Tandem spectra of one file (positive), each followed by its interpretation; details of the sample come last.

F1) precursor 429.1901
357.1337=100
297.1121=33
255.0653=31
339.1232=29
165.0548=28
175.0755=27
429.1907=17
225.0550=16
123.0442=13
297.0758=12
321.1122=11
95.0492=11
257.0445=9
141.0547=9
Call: Tentative composition C24H29O7+. Estimated probability 0.65. Eluted at 4.4 min.

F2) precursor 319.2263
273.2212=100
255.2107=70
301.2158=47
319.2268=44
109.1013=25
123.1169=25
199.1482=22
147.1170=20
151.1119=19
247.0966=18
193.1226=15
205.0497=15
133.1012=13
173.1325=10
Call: Main product ions: 273.2212 C19H29O+, 255.2107 C19H27+. Composition C20H31O3+; not identified further. Class: Prenol lipids. Estimated probability 1.00. Eluted at 4.4 min.

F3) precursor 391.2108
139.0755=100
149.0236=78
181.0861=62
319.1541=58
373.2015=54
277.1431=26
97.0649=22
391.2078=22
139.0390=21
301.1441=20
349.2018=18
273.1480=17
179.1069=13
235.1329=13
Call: Fragment formulas: 373.2015 C22H29O5+, 319.1541 C18H23O5+, 277.1431 C16H21O4+, 181.0861 C10H13O3+, 149.0236 C8H5O3+, 139.0755 C8H11O2+. Composition C22H31O6+; not identified further. Estimated probability 0.99. Eluted at 4.4 min.

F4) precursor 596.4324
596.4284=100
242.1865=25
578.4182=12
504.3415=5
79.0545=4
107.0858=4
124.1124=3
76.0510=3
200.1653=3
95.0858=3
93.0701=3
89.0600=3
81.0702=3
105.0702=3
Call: Fragment formulas: 578.4182 C37H56NO4+, 124.1124 C8H14N+, 107.0858 C8H11+, 79.0545 C6H7+. Formula only (level 4): ion C37H58NO5+; adduct uncertain. Eluted at 4.4 min.

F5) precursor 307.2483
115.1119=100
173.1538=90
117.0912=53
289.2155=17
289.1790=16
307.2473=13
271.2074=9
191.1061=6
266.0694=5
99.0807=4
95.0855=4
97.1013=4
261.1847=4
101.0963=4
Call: Ion C16H35O5+, likely [M+H]+ of C16H34O5; structure open. Estimated probability 0.97. Eluted at 4.5 min.

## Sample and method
Sample origin: Amycolatopsis
MS platform: Q-Exactive
Preparation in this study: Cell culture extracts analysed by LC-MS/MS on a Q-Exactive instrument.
Study design: Non-targeted MS/MS profiling of extracts from Amycolatopsis cell cultures, with blank runs included.
Method: Q-Exactive LC-MS/MS
Material: cell culture extract
Data set: Amycolatopsis Extracts
